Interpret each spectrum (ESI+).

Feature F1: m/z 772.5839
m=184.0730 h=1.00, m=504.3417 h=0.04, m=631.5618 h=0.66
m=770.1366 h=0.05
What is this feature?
Ion formula C43H83NO8P+; adduct and structure open. Class: Glycerophospholipids. Retention time: 7.5 min.

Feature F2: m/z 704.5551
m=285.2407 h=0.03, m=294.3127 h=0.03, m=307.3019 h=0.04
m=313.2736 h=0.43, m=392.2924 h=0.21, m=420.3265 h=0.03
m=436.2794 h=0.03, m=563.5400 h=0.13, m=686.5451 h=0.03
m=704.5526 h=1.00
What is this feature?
Tentative: PE O-34:1 (C39H78NO7P, [M+H]+). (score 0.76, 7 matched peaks). Retention time: 7.7 min.

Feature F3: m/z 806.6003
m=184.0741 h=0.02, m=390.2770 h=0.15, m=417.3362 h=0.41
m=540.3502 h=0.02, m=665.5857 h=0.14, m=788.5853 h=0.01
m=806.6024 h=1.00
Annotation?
Ion formula C47H85NO7P+; adduct and structure open. Class: Glycerophospholipids. Retention time: 7.7 min.

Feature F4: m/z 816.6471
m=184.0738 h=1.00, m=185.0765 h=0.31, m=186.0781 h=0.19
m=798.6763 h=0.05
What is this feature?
[M+H]+ of PC 38:1, C46H90NO8P (rule-based lipid annotation). Retention time: 7.7 min.

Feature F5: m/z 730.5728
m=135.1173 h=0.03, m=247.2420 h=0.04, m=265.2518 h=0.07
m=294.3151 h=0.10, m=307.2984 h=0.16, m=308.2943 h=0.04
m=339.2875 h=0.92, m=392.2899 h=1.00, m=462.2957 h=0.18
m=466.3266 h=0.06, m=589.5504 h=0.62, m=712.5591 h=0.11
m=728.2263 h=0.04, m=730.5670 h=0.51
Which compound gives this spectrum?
C41H80NO7P, [M+H]+: PE O-36:2 or an isomer (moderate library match). Only the total of carbons and double bonds is known. Retention time: 7.7 min.

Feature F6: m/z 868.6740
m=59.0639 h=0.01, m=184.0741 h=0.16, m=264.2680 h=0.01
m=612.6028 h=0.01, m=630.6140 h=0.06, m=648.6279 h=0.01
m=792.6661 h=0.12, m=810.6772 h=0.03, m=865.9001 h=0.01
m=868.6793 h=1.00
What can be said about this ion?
PC 42:3, C50H94NO8P, [M+H]+; phosphatidylcholine by its class-specific fragments. Sum composition; the individual chains are not resolved. Retention time: 7.9 min.

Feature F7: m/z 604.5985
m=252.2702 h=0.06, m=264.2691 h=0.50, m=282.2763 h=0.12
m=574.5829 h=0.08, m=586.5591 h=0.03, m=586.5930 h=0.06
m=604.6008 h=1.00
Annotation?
Ion formula C40H78NO2+; adduct and structure open. Class: Sphingolipids. Retention time: 7.9 min.

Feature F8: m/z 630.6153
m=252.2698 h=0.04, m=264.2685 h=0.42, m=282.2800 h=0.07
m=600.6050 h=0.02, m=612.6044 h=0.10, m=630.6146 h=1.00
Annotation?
Ion formula C42H80NO2+; adduct and structure open. Class: Sphingolipids. Retention time: 8.0 min.

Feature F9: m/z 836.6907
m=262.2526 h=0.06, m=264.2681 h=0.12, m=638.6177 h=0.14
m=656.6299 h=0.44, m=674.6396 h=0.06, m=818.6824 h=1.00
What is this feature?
Likely formula C50H93NO8 ([M+H]+, ion C50H94NO8+). Retention time: 8.0 min.

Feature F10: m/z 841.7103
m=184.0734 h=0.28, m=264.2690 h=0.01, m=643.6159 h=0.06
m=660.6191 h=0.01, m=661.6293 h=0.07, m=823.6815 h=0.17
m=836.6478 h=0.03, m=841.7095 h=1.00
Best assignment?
Lipid: SM 44:2;O2 (C49H97N2O6P, [M+H]+). Retention time: 8.0 min.

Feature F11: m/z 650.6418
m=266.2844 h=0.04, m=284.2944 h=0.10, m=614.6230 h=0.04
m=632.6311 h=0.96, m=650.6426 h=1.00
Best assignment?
Ion formula C42H84NO3+; adduct and structure open. Retention time: 8.1 min.

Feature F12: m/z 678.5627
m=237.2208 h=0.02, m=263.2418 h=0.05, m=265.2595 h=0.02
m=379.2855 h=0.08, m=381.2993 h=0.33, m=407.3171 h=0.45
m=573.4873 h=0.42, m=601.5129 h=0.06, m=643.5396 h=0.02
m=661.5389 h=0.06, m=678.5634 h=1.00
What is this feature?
Likely formula C41H72O6 ([M+NH4]+, ion C41H76NO6+). Retention time: 8.2 min.

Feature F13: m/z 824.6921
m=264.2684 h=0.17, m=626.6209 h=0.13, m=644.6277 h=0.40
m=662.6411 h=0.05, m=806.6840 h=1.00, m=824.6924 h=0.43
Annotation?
[M+H]+ of HexCer 43:2;O2, C49H93NO8. Retention time: 8.2 min.

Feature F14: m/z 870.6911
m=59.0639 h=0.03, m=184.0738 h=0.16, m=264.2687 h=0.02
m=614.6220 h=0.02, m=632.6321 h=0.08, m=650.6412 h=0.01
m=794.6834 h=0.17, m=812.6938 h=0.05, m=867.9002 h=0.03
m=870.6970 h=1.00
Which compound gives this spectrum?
phosphatidylcholine; PC 42:2; C50H96NO8P; [M+H]+. Retention time: 8.4 min.

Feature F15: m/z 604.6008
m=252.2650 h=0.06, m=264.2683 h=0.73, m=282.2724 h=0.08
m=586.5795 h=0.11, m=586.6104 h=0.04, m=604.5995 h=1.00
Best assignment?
Ion formula C40H78NO2+; adduct and structure open. Class: Sphingolipids. Retention time: 8.5 min.

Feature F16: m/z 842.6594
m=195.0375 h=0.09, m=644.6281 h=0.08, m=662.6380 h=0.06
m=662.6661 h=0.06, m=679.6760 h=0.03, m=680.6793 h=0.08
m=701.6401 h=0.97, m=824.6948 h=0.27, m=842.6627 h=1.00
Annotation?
phosphatidylethanolamine; PE 43:2; C48H92NO8P; [M+H]+. Retention time: 8.6 min.

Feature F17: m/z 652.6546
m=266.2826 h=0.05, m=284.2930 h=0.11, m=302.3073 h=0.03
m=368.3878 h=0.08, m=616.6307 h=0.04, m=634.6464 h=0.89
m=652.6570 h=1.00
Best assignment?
Ion formula C42H86NO3+; adduct and structure open. Retention time: 8.6 min.

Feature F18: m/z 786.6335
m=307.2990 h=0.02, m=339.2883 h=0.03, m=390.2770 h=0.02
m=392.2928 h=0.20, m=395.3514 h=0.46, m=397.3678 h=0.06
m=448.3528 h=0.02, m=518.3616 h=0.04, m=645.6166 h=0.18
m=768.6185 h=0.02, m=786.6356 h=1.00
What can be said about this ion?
Likely formula C45H88NO7P ([M+H]+, ion C45H89NO7P+). Class: Glycerophospholipids. Retention time: 8.6 min.

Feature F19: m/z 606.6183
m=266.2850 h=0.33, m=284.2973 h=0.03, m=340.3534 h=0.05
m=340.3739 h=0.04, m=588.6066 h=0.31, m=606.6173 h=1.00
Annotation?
Ion formula C40H80NO2+; adduct and structure open. Retention time: 8.7 min.

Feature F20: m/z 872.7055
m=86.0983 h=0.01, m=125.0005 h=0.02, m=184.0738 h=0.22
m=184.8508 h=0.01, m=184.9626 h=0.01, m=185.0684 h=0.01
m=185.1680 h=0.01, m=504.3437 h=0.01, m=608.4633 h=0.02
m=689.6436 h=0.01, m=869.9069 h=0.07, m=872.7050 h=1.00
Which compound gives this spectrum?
Lipid: PC 42:1 (C50H98NO8P, [M+H]+). Retention time: 8.7 min.

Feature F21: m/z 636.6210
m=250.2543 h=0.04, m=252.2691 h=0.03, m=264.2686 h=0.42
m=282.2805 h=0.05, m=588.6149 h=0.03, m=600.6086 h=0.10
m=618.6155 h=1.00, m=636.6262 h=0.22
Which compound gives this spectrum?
Likely formula C41H81NO3 ([M+H]+, ion C41H82NO3+). Retention time: 8.8 min.

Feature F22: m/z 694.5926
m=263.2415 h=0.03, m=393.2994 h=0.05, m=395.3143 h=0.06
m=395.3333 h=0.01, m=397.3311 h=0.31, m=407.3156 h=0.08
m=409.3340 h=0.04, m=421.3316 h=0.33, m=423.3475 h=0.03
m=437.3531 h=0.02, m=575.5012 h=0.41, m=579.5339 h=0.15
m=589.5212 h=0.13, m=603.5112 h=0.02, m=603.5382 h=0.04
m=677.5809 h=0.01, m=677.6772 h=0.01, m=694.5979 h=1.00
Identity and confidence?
Likely formula C42H76O6 ([M+NH4]+, ion C42H80NO6+). Retention time: 8.8 min.

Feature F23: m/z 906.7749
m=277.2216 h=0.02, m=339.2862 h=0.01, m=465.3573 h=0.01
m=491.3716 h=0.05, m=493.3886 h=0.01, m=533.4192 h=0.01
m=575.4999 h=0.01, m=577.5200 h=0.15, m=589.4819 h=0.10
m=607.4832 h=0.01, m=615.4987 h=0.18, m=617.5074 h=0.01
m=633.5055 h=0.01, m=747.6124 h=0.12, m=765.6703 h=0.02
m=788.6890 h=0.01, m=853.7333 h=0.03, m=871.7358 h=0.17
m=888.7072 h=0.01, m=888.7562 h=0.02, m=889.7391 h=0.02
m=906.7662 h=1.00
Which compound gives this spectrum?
[M+NH4]+ of C55H100O8. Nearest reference: TG 52:3;O2; the fit is partial. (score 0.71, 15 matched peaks). Retention time: 8.9 min.

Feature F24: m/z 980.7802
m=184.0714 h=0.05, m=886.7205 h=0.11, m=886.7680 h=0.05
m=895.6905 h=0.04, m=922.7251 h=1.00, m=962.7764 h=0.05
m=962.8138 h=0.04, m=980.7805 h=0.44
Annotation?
No confident match or formula. Retention time: 8.9 min.

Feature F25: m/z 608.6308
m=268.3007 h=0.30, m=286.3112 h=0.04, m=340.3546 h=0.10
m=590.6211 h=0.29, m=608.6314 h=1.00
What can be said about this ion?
Likely formula C40H81NO2 ([M+H]+, ion C40H82NO2+). Class: Fatty Acyls. Retention time: 9.0 min.
Chance of each structure for C40H81NO2 [M+H]+: 30% N-[(2S,3R)-3-hydroxyoctadecan-2-yl]docosanamide, CCCCCCCCCCCCCCCCCCCCCC(=O)NC(C)C(O)CCCCCCCCCCCCCCC; 5% CCCCCCCCCCCCCCCCCCCCCC(=O)NC(CO)CCCCCCCCCCCCCCCC (in silico); 65% something else

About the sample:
Species: Mus musculus
Sample: material: Sciatic Nerve; genotype: db/m control; method: positive ion mode; health: control
Data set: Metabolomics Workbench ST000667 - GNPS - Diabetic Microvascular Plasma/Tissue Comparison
Tags: Metabolomics Workbench, ST000667, MS analysis
Accession: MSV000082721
